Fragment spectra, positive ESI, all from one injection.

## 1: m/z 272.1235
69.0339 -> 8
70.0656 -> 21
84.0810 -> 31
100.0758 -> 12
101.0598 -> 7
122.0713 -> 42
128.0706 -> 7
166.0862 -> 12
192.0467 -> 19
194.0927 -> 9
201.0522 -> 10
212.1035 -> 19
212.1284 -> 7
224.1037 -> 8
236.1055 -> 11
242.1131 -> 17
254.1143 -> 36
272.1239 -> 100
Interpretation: Likely formula C11H17N3O5 ([M+H]+, ion C11H18N3O5+). Estimated probability 0.76. RT = 0.4 min.
Assigned peaks: m/z 272.1239 precursor; m/z 254.1143 C11H16N3O4+ (loss of H2O); m/z 242.1131 C10H16N3O4+ (loss of CH2O); m/z 224.1037 C10H14N3O3+ (loss of CH4O2); m/z 212.1035 C9H14N3O3+ (loss of C2H4O2); m/z 194.0927 C9H12N3O2+ (loss of C2H6O3); m/z 166.0862 C9H12NO2+; m/z 128.0706 C6H10NO2+; m/z 122.0713 C6H8N3+; m/z 101.0598 C5H9O2+; m/z 100.0758 C5H10NO+; m/z 84.0810 C5H10N+; m/z 70.0656 C4H8N+; m/z 69.0339 C4H5O+

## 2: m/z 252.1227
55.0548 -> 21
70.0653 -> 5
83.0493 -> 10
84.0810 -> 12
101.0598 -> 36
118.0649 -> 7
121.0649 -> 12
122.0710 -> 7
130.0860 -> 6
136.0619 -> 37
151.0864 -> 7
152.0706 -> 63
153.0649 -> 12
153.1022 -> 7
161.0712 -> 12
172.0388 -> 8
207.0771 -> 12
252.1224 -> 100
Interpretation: Ion formula C13H18NO4+; adduct and structure open. Estimated probability 0.99. RT = 0.4 min.
Assigned peaks: m/z 252.1224 precursor; m/z 172.0388 C10H6NO2+ (loss of C3H12O2); m/z 152.0706 C8H10NO2+; m/z 130.0860 C6H12NO2+; m/z 121.0649 C8H9O+; m/z 118.0649 C8H8N+; m/z 101.0598 C5H9O2+; m/z 84.0810 C5H10N+; m/z 83.0493 C5H7O+; m/z 70.0653 C4H8N+; m/z 55.0548 C4H7+

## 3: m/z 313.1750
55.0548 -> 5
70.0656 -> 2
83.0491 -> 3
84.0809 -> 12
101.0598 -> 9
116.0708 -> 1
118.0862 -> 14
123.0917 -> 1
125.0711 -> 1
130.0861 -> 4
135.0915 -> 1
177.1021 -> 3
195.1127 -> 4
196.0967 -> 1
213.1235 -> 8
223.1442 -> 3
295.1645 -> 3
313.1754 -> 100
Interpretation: Best ion formula, uncertain: C15H25N2O5+. Estimated probability 0.50. RT = 0.4 min.
Assigned peaks: m/z 313.1754 precursor; m/z 295.1645 C15H23N2O4+ (loss of H2O); m/z 223.1442 C12H19N2O2+ (loss of C3H6O3); m/z 213.1235 C10H17N2O3+; m/z 196.0967 C10H14NO3+; m/z 195.1127 C10H15N2O2+; m/z 177.1021 C10H13N2O+; m/z 135.0915 C8H11N2+; m/z 130.0861 C6H12NO2+; m/z 125.0711 C6H9N2O+; m/z 123.0917 C7H11N2+; m/z 118.0862 C5H12NO2+; m/z 116.0708 C5H10NO2+; m/z 101.0598 C5H9O2+; m/z 84.0809 C5H10N+; m/z 83.0491 C5H7O+; m/z 70.0656 C4H8N+; m/z 55.0548 C4H7+

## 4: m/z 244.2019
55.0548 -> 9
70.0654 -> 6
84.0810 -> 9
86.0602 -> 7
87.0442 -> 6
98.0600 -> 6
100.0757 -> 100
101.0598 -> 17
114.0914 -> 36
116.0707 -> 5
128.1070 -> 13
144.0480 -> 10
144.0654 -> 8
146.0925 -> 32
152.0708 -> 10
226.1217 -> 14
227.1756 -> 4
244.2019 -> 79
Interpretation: Ion formula C12H26N3O2+; adduct and structure open. Estimated probability 0.99. RT = 0.4 min.
Assigned peaks: m/z 244.2019 precursor; m/z 227.1756 C12H23N2O2+ (loss of NH3); m/z 146.0925 C5H12N3O2+ (loss of C7H14); m/z 128.1070 C7H14NO+; m/z 116.0707 C5H10NO2+; m/z 114.0914 C6H12NO+; m/z 101.0598 C5H9O2+; m/z 100.0757 C5H10NO+; m/z 98.0600 C5H8NO+; m/z 87.0442 C4H7O2+; m/z 86.0602 C4H8NO+; m/z 84.0810 C5H10N+; m/z 70.0654 C4H8N+; m/z 55.0548 C4H7+

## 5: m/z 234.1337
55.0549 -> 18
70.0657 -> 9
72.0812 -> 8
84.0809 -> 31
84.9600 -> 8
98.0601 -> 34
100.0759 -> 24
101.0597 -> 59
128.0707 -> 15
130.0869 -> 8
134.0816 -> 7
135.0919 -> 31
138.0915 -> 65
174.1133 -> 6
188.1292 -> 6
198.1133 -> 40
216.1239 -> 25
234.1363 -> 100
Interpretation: Not annotated. RT = 0.4 min

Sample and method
Species: Rattus norvegicus
Mass spectrometer: Q Exactive
Preparation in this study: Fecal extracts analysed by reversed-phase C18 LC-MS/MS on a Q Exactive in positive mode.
Material: feces
Treatment: prebiotic diet
Dataset: ONR Primary - Rat - fecal
Accession: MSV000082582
